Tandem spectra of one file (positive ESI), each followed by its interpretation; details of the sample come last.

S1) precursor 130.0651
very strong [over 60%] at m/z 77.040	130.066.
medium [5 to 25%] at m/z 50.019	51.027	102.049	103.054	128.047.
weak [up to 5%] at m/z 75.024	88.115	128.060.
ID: Neutral formula C9H7N ([M+H]+); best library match Quinoline, SMILES c1ccc2ncccc2c1. Class: Organoheterocyclic compounds > Quinolines and derivatives. Retention time: 3.8 min.
Peaks:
  m/z 103.054 C8H7+ loss of HCN
  m/z 77.040 C6H5+ loss of C3H3N

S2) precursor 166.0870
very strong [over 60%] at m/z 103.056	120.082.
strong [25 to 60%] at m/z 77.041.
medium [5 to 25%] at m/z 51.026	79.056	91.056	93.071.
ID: C9H11NO2, seen as [M+H]+. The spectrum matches Phenylalanine, NC(Cc1ccccc1)C(=O)O (MSI level 2). Class: Organic acids and derivatives > Carboxylic acids and derivatives. Retention time: 1.6 min.
Peaks:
  m/z 120.082 C8H10N+ phenylalanine immonium
  m/z 103.056 C8H7+ loss of CH5NO2
  m/z 93.071 C7H9+ (*Cc1ccccc1)
  m/z 91.056 C7H7+ benzyl/tropylium

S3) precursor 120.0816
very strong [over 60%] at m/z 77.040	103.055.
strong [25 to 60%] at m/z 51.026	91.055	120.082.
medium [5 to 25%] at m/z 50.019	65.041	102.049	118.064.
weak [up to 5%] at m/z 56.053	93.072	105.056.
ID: Composition C8H10N+; not identified further. Likely class: Benzene and substituted derivatives. Confidence 1.00. Retention time: 1.5 min.
Peaks:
  m/z 120.082 C8H10N+ precursor
  m/z 103.055 C8H7+ loss of NH3
  m/z 91.055 C7H7+ loss of CH3N
  m/z 77.040 C6H5+ loss of C2H5N

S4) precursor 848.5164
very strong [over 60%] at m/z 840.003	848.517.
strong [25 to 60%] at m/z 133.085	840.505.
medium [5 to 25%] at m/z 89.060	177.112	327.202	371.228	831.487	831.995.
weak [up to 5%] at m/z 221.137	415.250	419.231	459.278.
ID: No annotation. Retention time: 3.3 min.

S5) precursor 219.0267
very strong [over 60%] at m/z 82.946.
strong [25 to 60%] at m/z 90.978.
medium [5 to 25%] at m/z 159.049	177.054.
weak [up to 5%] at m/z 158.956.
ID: Not annotated. Retention time: 0.6 min.

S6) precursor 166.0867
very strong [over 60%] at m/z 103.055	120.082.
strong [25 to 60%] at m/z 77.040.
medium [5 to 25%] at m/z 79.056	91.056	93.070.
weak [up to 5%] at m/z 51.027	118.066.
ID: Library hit: Phenylalanine; C9H11NO2; [M+H]+; NC(Cc1ccccc1)C(=O)O. Belongs to Organic acids and derivatives / Carboxylic acids and derivatives. Retention time: 1.4 min.
Peaks:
  m/z 120.082 C8H10N+ phenylalanine immonium
  m/z 118.066 C8H8N+ loss of CH4O2
  m/z 103.055 C8H7+ loss of CH5NO2
  m/z 93.070 C7H9+ (*Cc1ccccc1)
  m/z 91.056 C7H7+ benzyl/tropylium

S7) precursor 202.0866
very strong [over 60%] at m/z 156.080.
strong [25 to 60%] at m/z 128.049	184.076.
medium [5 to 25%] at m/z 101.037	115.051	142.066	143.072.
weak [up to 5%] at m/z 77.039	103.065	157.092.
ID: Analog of 2-hydroxy-1-phenyl-5,6,7,8-tetrahydropyrrolizin-3-one (O=C1C(=O)N2CCCC2C1c1ccccc1); mass difference -14.0157, -CH2. Formula C12H11NO2, [M+H]+. The scaffold is a hypothesis. Retention time: 2.0 min.
Peaks:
  m/z 184.076 C12H10NO+ loss of H2O
  m/z 156.080 C11H10N+ loss of CH2O2
  m/z 142.066 C10H8N+ loss of C2H4O2
  m/z 128.049 C9H6N+ loss of C3H6O2
  m/z 77.039 C6H5+

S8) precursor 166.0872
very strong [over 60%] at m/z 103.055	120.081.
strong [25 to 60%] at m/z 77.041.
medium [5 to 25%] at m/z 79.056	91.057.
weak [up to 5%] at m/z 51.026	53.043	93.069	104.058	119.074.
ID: Putatively Phenylalanine (C9H11NO2, [M+H]+): NC(Cc1ccccc1)C(=O)O. Compound class: Carboxylic acids and derivatives. Retention time: 1.3 min.
Peaks:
  m/z 120.081 C8H10N+ phenylalanine immonium
  m/z 103.055 C8H7+ loss of CH5NO2
  m/z 93.069 C7H9+ (*Cc1ccccc1)

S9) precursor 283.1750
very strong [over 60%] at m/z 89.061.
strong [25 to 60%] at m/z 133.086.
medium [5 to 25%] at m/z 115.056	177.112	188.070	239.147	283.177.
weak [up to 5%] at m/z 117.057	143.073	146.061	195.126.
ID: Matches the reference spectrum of Hexaethylene glycol. Formula C12H26O7, ion [M+H]+, structure C(COCCOCCOCCO)OCCOCCO. Class: Organooxygen compounds. Retention time: 2.1 min.
Peaks:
  m/z 283.177 C12H27O7+ precursor
  m/z 177.112 C8H17O4+ (*CCOCCOCCOCCO)
  m/z 133.086 C6H13O3+ (*CCOCCOCCO)
  m/z 89.061 C4H9O2+ (*CCOCCO)

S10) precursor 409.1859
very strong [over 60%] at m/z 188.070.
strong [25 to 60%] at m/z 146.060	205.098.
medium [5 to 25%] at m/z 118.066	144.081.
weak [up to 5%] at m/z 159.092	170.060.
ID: Composition C22H25N4O4+; not identified further. Likely class: Indoles and derivatives. Confidence 0.99. Retention time: 2.1 min.
Peaks:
  m/z 205.098 C11H13N2O2+
  m/z 159.092 C10H11N2+
  m/z 146.060 C9H8NO+
  m/z 144.081 C10H10N+
  m/z 118.066 C8H8N+
Possible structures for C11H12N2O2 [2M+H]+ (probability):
  0.30 Tryptophan, NC(Cc1c[nH]c2ccccc12)C(=O)O
  0.70 not listed

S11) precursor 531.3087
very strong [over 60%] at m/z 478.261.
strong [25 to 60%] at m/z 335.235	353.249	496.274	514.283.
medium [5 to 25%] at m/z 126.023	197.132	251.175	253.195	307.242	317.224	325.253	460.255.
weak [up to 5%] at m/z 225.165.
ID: C26H47N2O7S+; most likely C26H43NO7S as [M+NH4]+. No structure assigned. Likely class: Steroids and steroid derivatives. Confidence 0.97. Retention time: 4.3 min.
Peaks:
  m/z 514.283 C26H44NO7S+ loss of NH3
  m/z 496.274 C26H42NO6S+ loss of H2O + NH3
  m/z 478.261 C26H40NO5S+ loss of 2 H2O + NH3
  m/z 460.255 C26H38NO4S+ loss of H9NO3
  m/z 317.224 C19H29N2O2+
  m/z 253.195 C19H25+
  m/z 251.175 C14H23N2O2+
  m/z 225.165 C17H21+
  m/z 197.132 C15H17+
  m/z 126.023 C2H8NO3S+
Possible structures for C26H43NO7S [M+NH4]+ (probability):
  0.16 CC(=CCC(=O)NCCS(=O)(=O)O)C1CCC2C3C(O)C(O)C4CC(O)CCC4(C)C3CCC12C (in silico)
  0.05 CC(CC(O)C(=O)NCCS(=O)(=O)O)C1CCC2C3C(=O)CC4CC(O)CCC4(C)C3CCC12C (in silico)
  0.79 not listed

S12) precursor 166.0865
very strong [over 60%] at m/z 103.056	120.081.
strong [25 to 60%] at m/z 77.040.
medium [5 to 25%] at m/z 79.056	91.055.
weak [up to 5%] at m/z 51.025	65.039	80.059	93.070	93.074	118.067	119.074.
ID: [M+H]+, C9H11NO2, NC(Cc1ccccc1)C(=O)O, Phenylalanine [level 2]. Class: Carboxylic acids and derivatives. Retention time: 1.1 min.
Peaks:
  m/z 120.081 C8H10N+ phenylalanine immonium
  m/z 118.067 C8H8N+ loss of CH4O2
  m/z 103.056 C8H7+ loss of CH5NO2
  m/z 93.070 C7H9+ (*Cc1ccccc1)
  m/z 91.055 C7H7+ benzyl/tropylium
  m/z 79.056 C6H7+ (*c1ccccc1)

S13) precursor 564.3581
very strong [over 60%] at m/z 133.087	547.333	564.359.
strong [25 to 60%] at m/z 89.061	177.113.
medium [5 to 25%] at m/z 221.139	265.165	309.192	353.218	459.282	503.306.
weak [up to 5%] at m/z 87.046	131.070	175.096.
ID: Level 3: C24H50O13 | [M+NH4]+ | dodecaethylene glycol or isomer | OCCOCCOCCOCCOCCOCCOCCOCCOCCOCCOCCOCCO. (Organic oxygen compounds > Organooxygen compounds). Retention time: 2.5 min.
Peaks:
  m/z 564.359 C24H54NO13+ precursor
  m/z 547.333 C24H51O13+ loss of NH3
  m/z 503.306 C22H47O12+ loss of C2H7NO
  m/z 309.192 C14H29O7+
  m/z 265.165 C12H25O6+
  m/z 221.139 C10H21O5+
  m/z 177.113 C8H17O4+
  m/z 175.096 C8H15O4+
  m/z 133.087 C6H13O3+
  m/z 131.070 C6H11O3+
  m/z 89.061 C4H9O2+
  m/z 87.046 C4H7O2+

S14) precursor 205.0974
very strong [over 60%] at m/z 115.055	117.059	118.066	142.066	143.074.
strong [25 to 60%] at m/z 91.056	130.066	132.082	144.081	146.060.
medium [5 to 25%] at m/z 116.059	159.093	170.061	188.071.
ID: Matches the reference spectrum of Tryptophan. Formula C11H12N2O2, ion [M+H]+, structure NC(Cc1c[nH]c2ccccc12)C(=O)O. Belongs to Organoheterocyclic compounds / Indoles and derivatives. Retention time: 2.1 min.
Peaks:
  m/z 170.061 C11H8NO+ loss of H2O + NH3
  m/z 159.093 C10H11N2+ tryptophan immonium
  m/z 146.060 C9H8NO+ loss of C2H5NO
  m/z 144.081 C10H10N+ loss of CH3NO2
  m/z 142.066 C10H8N+ loss of CH5NO2
  m/z 132.082 C9H10N+ (*Cc1c[nH]c2ccccc12)
  m/z 130.066 C9H8N+ indolylmethyl (quinolinium)
  m/z 118.066 C8H8N+ (*c1c[nH]c2ccccc12)
  m/z 115.055 C9H7+ loss of C2H6N2O2
  m/z 91.056 C7H7+

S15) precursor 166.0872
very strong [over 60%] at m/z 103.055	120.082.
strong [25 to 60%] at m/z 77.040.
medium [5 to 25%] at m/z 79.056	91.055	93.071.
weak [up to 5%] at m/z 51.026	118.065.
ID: Putatively Phenylalanine (C9H11NO2, [M+H]+): NC(Cc1ccccc1)C(=O)O. (Carboxylic acids and derivatives). Retention time: 1.4 min.
Peaks:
  m/z 120.082 C8H10N+ phenylalanine immonium
  m/z 118.065 C8H8N+ loss of CH4O2
  m/z 103.055 C8H7+ loss of CH5NO2
  m/z 93.071 C7H9+ (*Cc1ccccc1)
  m/z 91.055 C7H7+ benzyl/tropylium
  m/z 79.056 C6H7+ (*c1ccccc1)

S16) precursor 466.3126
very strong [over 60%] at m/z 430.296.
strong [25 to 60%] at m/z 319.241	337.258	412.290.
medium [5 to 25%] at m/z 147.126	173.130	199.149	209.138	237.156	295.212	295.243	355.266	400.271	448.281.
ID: [M+H]+ of C26H43NO6. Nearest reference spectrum glycocholic acid, OC(=O)CNC(=O)CCC(C)C1CCC2C3C(O)CC4CC(O)CCC4(C)C3CC(O)C12C; the fit is partial, so an isomer is as likely. (Steroids and steroid derivatives). Retention time: 4.0 min.
Peaks:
  m/z 430.296 C26H40NO4+ loss of 2 H2O
  m/z 412.290 C26H38NO3+ loss of 3 H2O
  m/z 337.258 C17H37O6+
  m/z 319.241 C24H31+
  m/z 209.138 C9H21O5+
  m/z 199.149 C15H19+

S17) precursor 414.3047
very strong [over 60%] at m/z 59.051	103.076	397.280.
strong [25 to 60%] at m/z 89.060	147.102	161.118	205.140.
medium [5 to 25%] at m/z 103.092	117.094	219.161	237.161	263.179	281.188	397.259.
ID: C19H44NO8+; most likely C19H40O8 as [M+NH4]+. No structure assigned. Likely class: Organooxygen compounds. Confidence 0.95. Retention time: 3.7 min.
Peaks:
  m/z 397.280 C19H41O8+ loss of NH3
  m/z 219.161 C11H23O4+
  m/z 161.118 C8H17O3+
  m/z 147.102 C7H15O3+
  m/z 103.076 C5H11O2+
  m/z 89.060 C4H9O2+

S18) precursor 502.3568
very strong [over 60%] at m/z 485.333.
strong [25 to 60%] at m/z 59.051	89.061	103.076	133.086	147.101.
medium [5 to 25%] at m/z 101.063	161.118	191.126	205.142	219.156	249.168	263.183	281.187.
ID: C23H52NO10+; most likely C23H48O10 as [M+NH4]+. No structure assigned. Likely class: Organooxygen compounds. Confidence 0.93. Retention time: 3.8 min.
Peaks:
  m/z 485.333 C23H49O10+ loss of NH3
  m/z 161.118 C8H17O3+
  m/z 147.101 C7H15O3+
  m/z 133.086 C6H13O3+
  m/z 103.076 C5H11O2+
  m/z 89.061 C4H9O2+
Possible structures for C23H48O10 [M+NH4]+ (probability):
  0.20 CCCCOCCOCCOCCOCCOCCOCCOCCOCCOCCOC
  0.80 not listed

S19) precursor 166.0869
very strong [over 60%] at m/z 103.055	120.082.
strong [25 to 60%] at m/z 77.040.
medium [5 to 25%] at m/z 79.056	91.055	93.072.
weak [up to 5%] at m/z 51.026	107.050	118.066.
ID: [M+H]+, C9H11NO2, NC(Cc1ccccc1)C(=O)O, Phenylalanine [level 2]. Compound class: Carboxylic acids and derivatives. Retention time: 1.2 min.
Peaks:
  m/z 120.082 C8H10N+ phenylalanine immonium
  m/z 118.066 C8H8N+ loss of CH4O2
  m/z 107.050 C7H7O+ loss of C2H5NO
  m/z 103.055 C8H7+ loss of CH5NO2
  m/z 93.072 C7H9+ (*Cc1ccccc1)
  m/z 91.055 C7H7+ benzyl/tropylium
  m/z 79.056 C6H7+ (*c1ccccc1)
  m/z 77.040 C6H5+ phenyl

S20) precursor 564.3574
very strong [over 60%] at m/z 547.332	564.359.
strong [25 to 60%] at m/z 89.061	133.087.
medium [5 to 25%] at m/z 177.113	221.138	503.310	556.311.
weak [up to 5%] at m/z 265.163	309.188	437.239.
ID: Formula C24H50O13, ion [M+NH4]+. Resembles dodecaethylene glycol (OCCOCCOCCOCCOCCOCCOCCOCCOCCOCCOCCOCCO) but not peak for peak; possibly an isomer. (Organooxygen compounds). Retention time: 2.4 min.
Peaks:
  m/z 564.359 C24H54NO13+ precursor
  m/z 547.332 C24H51O13+ loss of NH3
  m/z 309.188 C21H25O2+
  m/z 221.138 C10H21O5+
  m/z 177.113 C8H17O4+
  m/z 133.087 C6H13O3+
  m/z 89.061 C4H9O2+

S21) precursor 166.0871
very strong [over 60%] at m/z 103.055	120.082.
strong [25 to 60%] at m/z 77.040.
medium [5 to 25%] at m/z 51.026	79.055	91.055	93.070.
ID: [M+H]+ of Phenylalanine (C9H11NO2); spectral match. NC(Cc1ccccc1)C(=O)O. Class: Organic acids and derivatives > Carboxylic acids and derivatives. Retention time: 1.5 min.
Peaks:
  m/z 120.082 C8H10N+ phenylalanine immonium
  m/z 103.055 C8H7+ loss of CH5NO2
  m/z 93.070 C7H9+ (*Cc1ccccc1)
  m/z 91.055 C7H7+ benzyl/tropylium
  m/z 79.055 C6H7+ (*c1ccccc1)
  m/z 77.040 C6H5+ phenyl

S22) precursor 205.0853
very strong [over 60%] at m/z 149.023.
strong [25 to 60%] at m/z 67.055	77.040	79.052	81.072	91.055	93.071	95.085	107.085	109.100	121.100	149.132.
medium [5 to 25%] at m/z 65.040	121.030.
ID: Composition C12H13O3+; not identified further. Confidence 0.95. Retention time: 0.2 min.
Peaks:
  m/z 149.023 C8H5O3+ loss of C4H8
  m/z 121.100 C9H13+ loss of C3O3
  m/z 107.085 C8H11+ loss of C4H2O3
  m/z 93.071 C7H9+
  m/z 91.055 C7H7+
  m/z 81.072 C6H9+
  m/z 67.055 C5H7+
  m/z 65.040 C5H5+

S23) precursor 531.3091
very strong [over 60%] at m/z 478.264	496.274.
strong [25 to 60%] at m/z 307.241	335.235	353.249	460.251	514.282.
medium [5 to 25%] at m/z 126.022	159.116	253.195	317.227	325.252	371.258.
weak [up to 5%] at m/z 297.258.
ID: Composition C26H47N2O7S+; not identified further. Another ion of the same compound would help confirm this. Confidence 0.92. Retention time: 4.3 min.
Peaks:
  m/z 514.282 C26H44NO7S+ loss of NH3
  m/z 496.274 C26H42NO6S+ loss of H2O + NH3
  m/z 478.264 C26H40NO5S+ loss of 2 H2O + NH3
  m/z 253.195 C19H25+
  m/z 126.022 C2H8NO3S+

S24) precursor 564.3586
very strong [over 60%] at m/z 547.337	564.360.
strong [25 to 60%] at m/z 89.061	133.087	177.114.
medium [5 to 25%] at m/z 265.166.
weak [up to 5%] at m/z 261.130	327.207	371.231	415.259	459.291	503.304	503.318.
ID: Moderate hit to dodecaethylene glycol, O(CCOCCOCCOCCOCCO)CCOCCOCCOCCOCCOCCOCCO; C24H50O13 as [M+NH4]+. The formula is firmer than the structure. Belongs to Organooxygen compounds. Retention time: 2.0 min.
Peaks:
  m/z 564.360 C24H54NO13+ precursor
  m/z 547.337 C24H51O13+ loss of NH3
  m/z 265.166 C12H25O6+
  m/z 177.114 C8H17O4+
  m/z 133.087 C6H13O3+
  m/z 89.061 C4H9O2+

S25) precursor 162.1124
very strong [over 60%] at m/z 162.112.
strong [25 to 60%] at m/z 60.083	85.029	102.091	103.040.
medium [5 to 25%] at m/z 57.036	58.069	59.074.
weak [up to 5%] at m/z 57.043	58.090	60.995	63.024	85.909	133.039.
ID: Composition C7H16NO3+; not identified further. Likely class: Organonitrogen compounds. Confidence 1.00. Retention time: 0.9 min.
Peaks:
  m/z 162.112 C7H16NO3+ precursor
  m/z 103.040 C4H7O3+ loss of C3H9N
  m/z 102.091 C5H12NO+ loss of C2H4O2
  m/z 85.029 C4H5O2+ loss of C3H11NO
  m/z 63.024 C5H3+ loss of C2H13NO3

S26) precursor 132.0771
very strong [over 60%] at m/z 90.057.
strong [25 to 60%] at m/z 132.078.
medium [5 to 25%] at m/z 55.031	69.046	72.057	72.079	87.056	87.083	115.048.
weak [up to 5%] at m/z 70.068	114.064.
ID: Creatine, C4H9N3O2, [M+H]+, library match (level 2). SMILES CN(CC(=O)O)C(=N)N. Class: Organic acids and derivatives / Carboxylic acids and derivatives. Retention time: 0.7 min.
Peaks:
  m/z 132.078 C4H10N3O2+ precursor
  m/z 90.057 C3H8NO2+ loss of CH2N2
  m/z 87.056 C3H7N2O+ loss of CH3NO
  m/z 69.046 C3H5N2+ loss of CH5NO2

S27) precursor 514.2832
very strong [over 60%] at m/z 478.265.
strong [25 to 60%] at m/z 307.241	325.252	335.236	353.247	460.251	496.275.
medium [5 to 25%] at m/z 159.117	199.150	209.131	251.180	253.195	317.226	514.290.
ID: Composition C26H44NO7S+; not identified further. Likely class: Steroids and steroid derivatives. Confidence 1.00. Retention time: 4.3 min.
Peaks:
  m/z 514.290 C26H44NO7S+ precursor
  m/z 496.275 C26H42NO6S+ loss of H2O
  m/z 478.265 C26H40NO5S+ loss of 2 H2O
  m/z 353.247 C24H33O2+
  m/z 335.236 C24H31O+
  m/z 325.252 C23H33O+
  m/z 317.226 C24H29+
  m/z 307.241 C23H31+
  m/z 253.195 C19H25+
  m/z 251.180 C19H23+
  m/z 199.150 C15H19+
  m/z 159.117 C12H15+

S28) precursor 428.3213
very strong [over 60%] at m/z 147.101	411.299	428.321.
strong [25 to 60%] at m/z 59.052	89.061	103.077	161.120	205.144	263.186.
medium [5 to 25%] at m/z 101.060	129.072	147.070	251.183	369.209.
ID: Composition C20H46NO8+; not identified further. Likely class: Organooxygen compounds. Confidence 0.96. Retention time: 4.3 min.
Peaks:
  m/z 428.321 C20H46NO8+ precursor
  m/z 411.299 C20H43O8+ loss of NH3
  m/z 205.144 C10H21O4+
  m/z 147.101 C7H15O3+
  m/z 129.072 C10H9+
  m/z 103.077 C5H11O2+
  m/z 101.060 C5H9O2+
  m/z 89.061 C4H9O2+

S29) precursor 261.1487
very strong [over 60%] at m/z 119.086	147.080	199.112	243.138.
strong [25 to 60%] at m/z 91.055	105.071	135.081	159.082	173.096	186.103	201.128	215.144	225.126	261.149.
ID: Composition C16H21O3+; not identified further. Confidence 1.00. Retention time: 4.8 min.
Peaks:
  m/z 261.149 C16H21O3+ precursor
  m/z 243.138 C16H19O2+ loss of H2O
  m/z 215.144 C15H19O+ loss of CH2O2
  m/z 201.128 C14H17O+ loss of C2H4O2
  m/z 199.112 C14H15O+ loss of C2H6O2
  m/z 173.096 C12H13O+ loss of C4H8O2
  m/z 159.082 C11H11O+
  m/z 147.080 C10H11O+
  m/z 135.081 C9H11O+
  m/z 119.086 C9H11+
  m/z 105.071 C8H9+
  m/z 91.055 C7H7+

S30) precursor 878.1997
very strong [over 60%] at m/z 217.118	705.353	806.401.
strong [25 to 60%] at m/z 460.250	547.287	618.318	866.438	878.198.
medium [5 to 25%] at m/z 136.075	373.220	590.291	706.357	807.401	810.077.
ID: No confident match or formula. Retention time: 4.5 min.

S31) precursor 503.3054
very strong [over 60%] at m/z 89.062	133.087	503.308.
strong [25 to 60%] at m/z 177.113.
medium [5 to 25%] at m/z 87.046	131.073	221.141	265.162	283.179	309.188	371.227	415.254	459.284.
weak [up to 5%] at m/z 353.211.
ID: C22H46O12, seen as [M+H]+; assigned to undecaethylene glycol, OCCOCCOCCOCCOCCOCCOCCOCCOCCOCCOCCO. Likely class: Organooxygen compounds. Confidence 0.95. Retention time: 2.4 min.
Peaks:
  m/z 503.308 C22H47O12+ precursor
  m/z 459.284 C20H43O11+ loss of C2H4O
  m/z 415.254 C18H39O10+ (*OCCOCCOCCOCCOCCOCCOCCOCCOCCO)
  m/z 371.227 C16H35O9+ (*OCCOCCOCCOCCOCCOCCOCCOCCO)
  m/z 283.179 C12H27O7+ (*OCCOCCOCCOCCOCCOCCO)
  m/z 265.162 C19H21O+
  m/z 221.141 C10H21O5+ (*CCOCCOCCOCCOCCO)
  m/z 177.113 C8H17O4+ (*CCOCCOCCOCCO)
  m/z 133.087 C6H13O3+ (*CCOCCOCCO)
  m/z 87.046 C4H7O2+
Possible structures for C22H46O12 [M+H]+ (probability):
  0.95 undecaethylene glycol, OCCOCCOCCOCCOCCOCCOCCOCCOCCOCCOCCO
  0.05 not listed

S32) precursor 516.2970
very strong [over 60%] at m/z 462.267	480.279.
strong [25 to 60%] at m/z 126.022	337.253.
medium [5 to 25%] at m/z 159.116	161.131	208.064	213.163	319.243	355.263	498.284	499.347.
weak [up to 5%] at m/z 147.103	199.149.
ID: Level 3: C26H45NO7S | [M+H]+ | taurohyocholic acid or isomer | CC(CCC(=O)NCCS(=O)(=O)O)C1CCC2C3C(O)C(O)C4CC(O)CCC4(C)C3CCC12C. Compound class: Lipids and lipid-like molecules > Steroids and steroid derivatives. Retention time: 4.2 min.
Peaks:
  m/z 480.279 C26H42NO5S+ loss of 2 H2O
  m/z 462.267 C26H40NO4S+ loss of 3 H2O
  m/z 355.263 C24H35O2+
  m/z 337.253 C24H33O+
  m/z 319.243 C24H31+
  m/z 213.163 C16H21+
  m/z 208.064 C7H14NO4S+
  m/z 199.149 C15H19+
  m/z 159.116 C12H15+
  m/z 126.022 C2H8NO3S+

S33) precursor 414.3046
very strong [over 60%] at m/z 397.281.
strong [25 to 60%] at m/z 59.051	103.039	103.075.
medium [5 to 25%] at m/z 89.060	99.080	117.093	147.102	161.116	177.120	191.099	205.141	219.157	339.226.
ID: C19H44NO8+; most likely C19H40O8 as [M+NH4]+. No structure assigned. Likely class: Organooxygen compounds. Confidence 0.94. Retention time: 3.6 min.
Peaks:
  m/z 397.281 C19H41O8+ loss of NH3
  m/z 147.102 C7H15O3+
  m/z 103.075 C5H11O2+
  m/z 103.039 C4H7O3+
  m/z 99.080 C6H11O+
  m/z 89.060 C4H9O2+
  m/z 59.051 C3H7O+

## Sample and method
Organism: Homo sapiens
Mass spectrometer: Q-Tof Premier
Study design: Serum metabolomics of human samples analysed by LC-MS on a Q-Tof Premier.
Sample metadata: material: serum; method: Q-Tof Premier
Project: serum metabolomics
Keywords: serum, metabolomics
MassIVE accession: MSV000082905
